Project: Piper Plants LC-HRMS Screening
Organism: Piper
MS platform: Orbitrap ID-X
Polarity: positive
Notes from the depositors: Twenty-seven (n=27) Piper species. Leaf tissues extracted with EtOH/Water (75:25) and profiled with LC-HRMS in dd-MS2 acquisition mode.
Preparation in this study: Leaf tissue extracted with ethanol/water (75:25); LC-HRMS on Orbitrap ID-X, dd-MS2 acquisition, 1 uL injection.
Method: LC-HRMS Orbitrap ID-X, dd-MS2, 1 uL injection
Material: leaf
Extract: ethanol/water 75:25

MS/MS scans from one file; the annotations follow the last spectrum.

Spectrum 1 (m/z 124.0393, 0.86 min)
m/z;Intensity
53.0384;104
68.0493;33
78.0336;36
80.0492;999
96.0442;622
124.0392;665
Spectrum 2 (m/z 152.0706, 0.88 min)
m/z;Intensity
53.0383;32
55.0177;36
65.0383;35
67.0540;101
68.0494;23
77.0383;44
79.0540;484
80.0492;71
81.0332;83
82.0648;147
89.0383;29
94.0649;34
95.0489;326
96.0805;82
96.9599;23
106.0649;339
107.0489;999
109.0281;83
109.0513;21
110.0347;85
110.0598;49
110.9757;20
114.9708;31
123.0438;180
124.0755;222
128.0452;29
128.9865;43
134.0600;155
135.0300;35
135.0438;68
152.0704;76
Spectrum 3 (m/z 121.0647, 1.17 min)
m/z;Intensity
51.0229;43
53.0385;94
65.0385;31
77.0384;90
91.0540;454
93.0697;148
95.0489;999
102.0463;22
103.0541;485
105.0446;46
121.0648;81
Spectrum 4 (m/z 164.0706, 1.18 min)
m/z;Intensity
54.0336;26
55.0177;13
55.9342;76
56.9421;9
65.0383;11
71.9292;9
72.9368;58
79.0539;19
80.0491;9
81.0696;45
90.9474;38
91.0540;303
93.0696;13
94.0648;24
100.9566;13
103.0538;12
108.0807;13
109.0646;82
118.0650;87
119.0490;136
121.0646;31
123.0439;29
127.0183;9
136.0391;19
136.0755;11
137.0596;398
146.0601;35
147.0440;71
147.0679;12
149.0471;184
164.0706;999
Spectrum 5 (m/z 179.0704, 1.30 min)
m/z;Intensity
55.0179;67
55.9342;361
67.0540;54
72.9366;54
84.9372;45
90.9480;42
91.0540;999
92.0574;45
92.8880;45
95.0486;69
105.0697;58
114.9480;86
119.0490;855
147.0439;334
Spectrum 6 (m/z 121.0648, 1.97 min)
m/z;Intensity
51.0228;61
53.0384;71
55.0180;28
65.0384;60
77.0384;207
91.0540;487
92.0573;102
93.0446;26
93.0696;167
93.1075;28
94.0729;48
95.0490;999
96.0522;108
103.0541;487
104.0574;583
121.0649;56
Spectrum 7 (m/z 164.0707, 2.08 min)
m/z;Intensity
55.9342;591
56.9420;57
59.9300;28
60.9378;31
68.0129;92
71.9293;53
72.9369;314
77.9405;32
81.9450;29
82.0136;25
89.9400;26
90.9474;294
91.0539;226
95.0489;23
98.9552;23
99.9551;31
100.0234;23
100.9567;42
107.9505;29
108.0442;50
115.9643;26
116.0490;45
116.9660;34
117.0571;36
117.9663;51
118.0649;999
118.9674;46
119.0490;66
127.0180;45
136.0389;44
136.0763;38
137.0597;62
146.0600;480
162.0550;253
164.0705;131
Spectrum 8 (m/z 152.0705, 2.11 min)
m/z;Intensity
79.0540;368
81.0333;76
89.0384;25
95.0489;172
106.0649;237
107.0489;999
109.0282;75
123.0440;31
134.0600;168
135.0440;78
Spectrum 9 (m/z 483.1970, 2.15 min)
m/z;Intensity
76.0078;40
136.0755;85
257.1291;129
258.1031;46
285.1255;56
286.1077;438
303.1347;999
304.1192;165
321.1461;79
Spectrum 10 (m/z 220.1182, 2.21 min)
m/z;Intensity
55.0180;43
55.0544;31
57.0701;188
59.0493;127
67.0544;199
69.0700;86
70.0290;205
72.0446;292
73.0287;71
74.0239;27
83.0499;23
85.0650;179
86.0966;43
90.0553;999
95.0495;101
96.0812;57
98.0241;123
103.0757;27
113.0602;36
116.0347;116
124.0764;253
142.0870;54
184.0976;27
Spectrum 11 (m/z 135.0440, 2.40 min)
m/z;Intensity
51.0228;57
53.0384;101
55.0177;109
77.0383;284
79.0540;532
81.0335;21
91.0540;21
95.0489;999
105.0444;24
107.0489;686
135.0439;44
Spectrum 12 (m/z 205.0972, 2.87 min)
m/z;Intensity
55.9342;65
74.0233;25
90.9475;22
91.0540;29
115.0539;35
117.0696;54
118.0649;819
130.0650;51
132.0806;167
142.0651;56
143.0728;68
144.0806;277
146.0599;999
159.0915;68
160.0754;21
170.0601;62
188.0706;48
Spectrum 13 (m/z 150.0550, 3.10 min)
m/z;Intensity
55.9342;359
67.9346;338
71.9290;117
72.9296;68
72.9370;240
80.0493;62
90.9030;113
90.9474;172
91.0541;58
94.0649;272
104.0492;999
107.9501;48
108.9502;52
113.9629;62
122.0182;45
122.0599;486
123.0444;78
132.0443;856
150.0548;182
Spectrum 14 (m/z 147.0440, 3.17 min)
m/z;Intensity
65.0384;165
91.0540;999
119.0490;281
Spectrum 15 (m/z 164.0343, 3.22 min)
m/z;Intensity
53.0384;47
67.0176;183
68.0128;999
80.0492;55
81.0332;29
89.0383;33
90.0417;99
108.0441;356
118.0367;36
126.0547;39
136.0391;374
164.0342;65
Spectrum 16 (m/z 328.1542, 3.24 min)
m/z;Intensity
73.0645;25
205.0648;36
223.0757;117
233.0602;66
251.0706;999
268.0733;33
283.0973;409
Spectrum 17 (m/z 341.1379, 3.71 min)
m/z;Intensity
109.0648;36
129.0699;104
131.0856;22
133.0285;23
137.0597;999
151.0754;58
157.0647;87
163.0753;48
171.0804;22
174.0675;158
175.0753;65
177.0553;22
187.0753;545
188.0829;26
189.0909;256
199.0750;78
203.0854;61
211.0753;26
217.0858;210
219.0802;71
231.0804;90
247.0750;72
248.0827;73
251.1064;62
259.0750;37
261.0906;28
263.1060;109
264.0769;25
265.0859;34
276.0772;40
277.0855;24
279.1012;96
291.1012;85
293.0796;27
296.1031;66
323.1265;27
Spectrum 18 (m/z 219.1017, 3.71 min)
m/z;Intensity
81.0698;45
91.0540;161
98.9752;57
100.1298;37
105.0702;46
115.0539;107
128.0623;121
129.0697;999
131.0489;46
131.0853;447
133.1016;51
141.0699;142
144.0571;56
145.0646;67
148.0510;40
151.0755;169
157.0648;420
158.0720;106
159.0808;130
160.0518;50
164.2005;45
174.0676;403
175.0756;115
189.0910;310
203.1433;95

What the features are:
1 (124.0393): Putatively nicotinic acid (C6H5NO2, [M+H]+): O=C(O)c1cccnc1 Could also be Isonicotinic acid (O=C(O)c1ccncc1). Compound class: Pyridines and derivatives.
Peak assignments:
  124.0392 = C6H6NO2+ precursor
  96.0442 = C5H6NO+ (loss of CO)
  80.0492 = C5H6N+ (loss of CO2)
  78.0336 = C5H4N+ (loss of CH2O2)
  68.0493 = C4H6N+ (loss of C2O2)
  53.0384 = C4H5+ (loss of C2HNO2)
2 (152.0706): The ion is C8H10NO2+. Class: Phenols.
Peak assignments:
  152.0704 = C8H10NO2+ precursor
  135.0438 = C8H7O2+ (loss of NH3)
  134.0600 = C8H8NO+ (loss of H2O)
  124.0755 = C7H10NO+ (loss of CO)
  123.0438 = C7H7O2+ (loss of CH3N)
  110.0598 = C6H8NO+ (loss of C2H2O)
  109.0281 = C6H5O2+ (loss of C2H5N)
  107.0489 = C7H7O+ (loss of CH3NO)
  106.0649 = C7H8N+ (loss of CH2O2)
  96.0805 = C6H10N+ (loss of C2O2)
  95.0489 = C6H7O+ (loss of C2H3NO)
  82.0648 = C5H8N+ (loss of C3H2O2)
  81.0332 = C5H5O+ (loss of C3H5NO)
  80.0492 = C5H6N+ (loss of C3H4O2)
  79.0540 = C6H7+ (loss of C2H3NO2)
  77.0383 = C6H5+ (loss of C2H5NO2)
  67.0540 = C5H7+ (loss of C3H3NO2)
3 (121.0647): The ion is C8H9O+.
Peak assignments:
  121.0648 = C8H9O+ precursor
  103.0541 = C8H7+ (loss of H2O)
  95.0489 = C6H7O+ (loss of C2H2)
  93.0697 = C7H9+ (loss of CO)
  91.0540 = C7H7+ (loss of CH2O)
  77.0384 = C6H5+ (loss of C2H4O)
  53.0385 = C4H5+ (loss of C4H4O)
  51.0229 = C4H3+ (loss of C4H6O)
4 (164.0706): The ion is C9H10NO2+.
Peak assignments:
  164.0706 = C9H10NO2+ precursor
  149.0471 = C8H7NO2+•
  147.0440 = C9H7O2+ (loss of NH3)
  146.0601 = C9H8NO+ (loss of H2O)
  137.0596 = C8H9O2+ (loss of HCN)
  136.0391 = C7H6NO2+ (loss of C2H4)
  123.0439 = C7H7O2+ (loss of C2H3N)
  121.0646 = C8H9O+ (loss of HNCO)
  119.0490 = C8H7O+ (loss of CH3NO)
  118.0650 = C8H8N+ (loss of CH2O2)
  109.0646 = C7H9O+ (loss of C2HNO)
  94.0648 = C6H8N+ (loss of C3H2O2)
  91.0540 = C7H7+ (loss of C2H3NO2)
  81.0696 = C6H9+ (loss of C3HNO2)
  79.0539 = C6H7+ (loss of C3H3NO2)
  54.0336 = C3H4N+ (loss of C6H6O2)
5 (179.0704): The ion is C10H11O3+.
Peak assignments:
  147.0439 = C9H7O2+ (loss of CH4O)
  119.0490 = C8H7O+ (loss of C2H4O2)
  105.0697 = C8H9+ (loss of C2H2O3)
  95.0486 = C6H7O+ (loss of C4H4O2)
  91.0540 = C7H7+ (loss of C3H4O3)
  67.0540 = C5H7+ (loss of C5H4O3)
  55.0179 = C3H3O+ (loss of C7H8O2)
Structure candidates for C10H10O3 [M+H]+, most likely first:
  Coniferyl aldehyde, COc1cc(C=CC=O)ccc1O 0.06
  CC=CC1=CC(=O)C(OC)=CC1=O (in silico) 0.05
  not listed 0.89
6 (121.0648): The ion is C8H9O+.
Peak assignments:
  121.0649 = C8H9O+ precursor
  103.0541 = C8H7+ (loss of H2O)
  95.0490 = C6H7O+ (loss of C2H2)
  93.0696 = C7H9+ (loss of CO)
  91.0540 = C7H7+ (loss of CH2O)
  77.0384 = C6H5+ (loss of C2H4O)
  65.0384 = C5H5+ (loss of C3H4O)
  53.0384 = C4H5+ (loss of C4H4O)
  51.0228 = C4H3+ (loss of C4H6O)
7 (164.0707): The ion is C9H10NO2+.
Peak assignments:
  164.0705 = C9H10NO2+ precursor
  146.0600 = C9H8NO+ (loss of H2O)
  137.0597 = C8H9O2+ (loss of HCN)
  136.0389 = C7H6NO2+ (loss of C2H4)
  119.0490 = C8H7O+ (loss of CH3NO)
  118.0649 = C8H8N+ (loss of CH2O2)
  116.0490 = C8H6N+ (loss of CH4O2)
  108.0442 = C6H6NO+ (loss of C3H4O)
  91.0539 = C7H7+ (loss of C2H3NO2)
  68.0129 = C3H2NO+ (loss of C6H8O)
Structure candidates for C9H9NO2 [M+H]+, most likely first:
  3,4-dihydroisoquinoline-6,7-diol, Oc1cc2c(cc1O)CCN=C2 0.15
  3,4-dihydroisoquinoline-7,8-diol, Oc1ccc2c(c1O)C=NCC2 0.07
  not listed 0.78
8 (152.0705): The ion is C8H10NO2+. Class: Phenols.
Peak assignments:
  135.0440 = C8H7O2+ (loss of NH3)
  134.0600 = C8H8NO+ (loss of H2O)
  109.0282 = C6H5O2+ (loss of C2H5N)
  107.0489 = C7H7O+ (loss of CH3NO)
  106.0649 = C7H8N+ (loss of CH2O2)
  95.0489 = C6H7O+ (loss of C2H3NO)
  81.0333 = C5H5O+ (loss of C3H5NO)
  79.0540 = C6H7+ (loss of C2H3NO2)
Structure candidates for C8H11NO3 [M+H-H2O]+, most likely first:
  Norepinephrine, NCC(O)c1ccc(O)c(O)c1 0.42
  2-(2-amino-1-hydroxyethyl)benzene-1,4-diol, NCC(O)c1cc(O)ccc1O 0.03
  not listed 0.55
9 (483.1970): Not annotated.
10 (220.1182): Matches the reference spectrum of pantothenic acid. Formula C9H17NO5, ion [M+H]+, structure C(CNC(=O)C(O)C(C)(C)CO)C(=O)O. Class: Organic oxygen compounds > Organooxygen compounds.
Peak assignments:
  142.0870 = C7H12NO2+ (loss of C2H6O3)
  124.0764 = C7H10NO+ (loss of C2H8O4)
  116.0347 = C4H6NO3+ (loss of C5H12O2)
  113.0602 = C6H9O2+ (loss of C3H9NO3)
  103.0757 = C5H11O2+ (loss of C4H7NO3)
  98.0241 = C4H4NO2+ (loss of C5H14O3)
  96.0812 = C6H10N+ (loss of C3H8O5)
  95.0495 = C6H7O+ (loss of C3H11NO4)
  90.0553 = C3H8NO2+ (loss of C6H10O3)
  86.0966 = C5H12N+ (loss of C4H6O5)
  85.0650 = C5H9O+ (loss of C4H9NO4)
  83.0499 = C5H7O+ (loss of C4H11NO4)
  74.0239 = C2H4NO2+ (loss of C7H14O3)
  73.0287 = C3H5O2+ (loss of C6H13NO3)
  72.0446 = C3H6NO+ (loss of C6H12O4)
  70.0290 = C3H4NO+ (loss of C6H14O4)
  69.0700 = C5H9+ (loss of C4H9NO5)
  67.0544 = C5H7+ (loss of C4H11NO5)
  59.0493 = C3H7O+ (loss of C6H11NO4)
  57.0701 = C4H9+ (loss of C5H9NO5)
  55.0544 = C4H7+ (loss of C5H11NO5)
  55.0180 = C3H3O+ (loss of C6H15NO4)
11 (135.0440): The ion is C8H7O2+.
Peak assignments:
  135.0439 = C8H7O2+ precursor
  107.0489 = C7H7O+ (loss of CO)
  79.0540 = C6H7+ (loss of C2O2)
  77.0383 = C6H5+ (loss of C2H2O2)
  55.0177 = C3H3O+ (loss of C5H4O)
  53.0384 = C4H5+ (loss of C4H2O2)
  51.0228 = C4H3+ (loss of C4H4O2)
12 (205.0972): Neutral formula C11H12N2O2 ([M+H]+); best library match Tryptophan, SMILES NC(Cc1c[nH]c2ccccc12)C(=O)O. (Indoles and derivatives).
Peak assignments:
  188.0706 = C11H10NO2+ (loss of NH3)
  170.0601 = C11H8NO+ (loss of H2O + NH3)
  160.0754 = C10H10NO+ (loss of CH3NO)
  159.0915 = C10H11N2+ tryptophan immonium
  146.0599 = C9H8NO+ (loss of C2H5NO)
  144.0806 = C10H10N+ (loss of CH3NO2)
  142.0651 = C10H8N+ (loss of CH5NO2)
  132.0806 = C9H10N+ (loss of C2H3NO2)
  130.0650 = C9H8N+ indolylmethyl (quinolinium)
  118.0649 = C8H8N+ (loss of C3H5NO2)
  117.0696 = C9H9+ (loss of C2H4N2O2)
  115.0539 = C9H7+ (loss of C2H6N2O2)
  91.0540 = C7H7+ (loss of C4H6N2O2)
  74.0233 = C2H4NO2+ (loss of C9H9N)
13 (150.0550): C8H8NO2+; most likely C8H7NO2 as [M+H]+. No structure assigned.
Peak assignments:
  150.0548 = C8H8NO2+ precursor
  132.0443 = C8H6NO+ (loss of H2O)
  123.0444 = C7H7O2+ (loss of HCN)
  122.0599 = C7H8NO+ (loss of CO)
  104.0492 = C7H6N+ (loss of CH2O2)
  94.0649 = C6H8N+ (loss of C2O2)
  91.0541 = C7H7+ (loss of CHNO2)
  80.0493 = C5H6N+ (loss of C3H2O2)
Structure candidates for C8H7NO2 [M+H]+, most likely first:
  5,6-Dihydroxyindole, Oc1cc2cc[nH]c2cc1O 0.15
  3H-indole-2,3-diol, OC1=Nc2ccccc2C1O 0.04
  not listed 0.81
14 (147.0440): The ion is C9H7O2+.
Peak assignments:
  119.0490 = C8H7O+ (loss of CO)
  91.0540 = C7H7+ (loss of C2O2)
  65.0384 = C5H5+ (loss of C4H2O2)
15 (164.0343): The ion is C8H6NO3+.
Peak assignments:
  164.0342 = C8H6NO3+ precursor
  136.0391 = C7H6NO2+ (loss of CO)
  108.0441 = C6H6NO+ (loss of C2O2)
  80.0492 = C5H6N+ (loss of C3O3)
  68.0128 = C3H2NO+ (loss of C5H4O2)
  67.0176 = C4H3O+ (loss of C4H3NO2)
16 (328.1542): The ion is C19H22NO4+.
Peak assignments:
  251.0706 = C16H11O3+ (loss of C3H11NO)
  233.0602 = C16H9O2+ (loss of C3H13NO2)
  223.0757 = C15H11O2+ (loss of C4H11NO2)
17 (341.1379): The ion is C20H21O5+.
Peak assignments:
  291.1012 = C19H15O3+ (loss of CH6O2)
  279.1012 = C18H15O3+ (loss of C2H6O2)
  263.1060 = C18H15O2+ (loss of C2H6O3)
  251.1064 = C17H15O2+ (loss of C3H6O3)
  247.0750 = C17H11O2+ (loss of C3H10O3)
  231.0804 = C17H11O+ (loss of C3H10O4)
  219.0802 = C16H11O+ (loss of C4H10O4)
  217.0858 = C13H13O3+ (loss of C7H8O2)
  203.0854 = C16H11+ (loss of C4H10O5)
  199.0750 = C13H11O2+ (loss of C7H10O3)
  189.0909 = C12H13O2+ (loss of C8H8O3)
  187.0753 = C12H11O2+ (loss of C8H10O3)
  175.0753 = C11H11O2+ (loss of C9H10O3)
  174.0675 = C11H10O2+•
  163.0753 = C10H11O2+ (loss of C10H10O3)
  157.0647 = C11H9O+ (loss of C9H12O4)
  151.0754 = C9H11O2+ (loss of C11H10O3)
  137.0597 = C8H9O2+
  129.0699 = C10H9+
18 (219.1017): The ion is C13H15O3+.
Peak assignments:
  189.0910 = C12H13O2+ (loss of CH2O)
  175.0756 = C11H11O2+ (loss of C2H4O)
  174.0676 = C11H10O2+•
  159.0808 = C11H11O+ (loss of C2H4O2)
  158.0720 = C11H10O+•
  157.0648 = C11H9O+ (loss of C2H6O2)
  151.0755 = C9H11O2+ (loss of C4H4O)
  145.0646 = C10H9O+ (loss of C3H6O2)
  141.0699 = C11H9+ (loss of C2H6O3)
  133.1016 = C10H13+ (loss of C3H2O3)
  131.0853 = C10H11+ (loss of C3H4O3)
  131.0489 = C9H7O+ (loss of C4H8O2)
  129.0697 = C10H9+ (loss of C3H6O3)
  128.0623 = C10H8+•
  115.0539 = C9H7+ (loss of C4H8O3)
  105.0702 = C8H9+ (loss of C5H6O3)
  91.0540 = C7H7+ (loss of C6H8O3)
  81.0698 = C6H9+ (loss of C7H6O3)
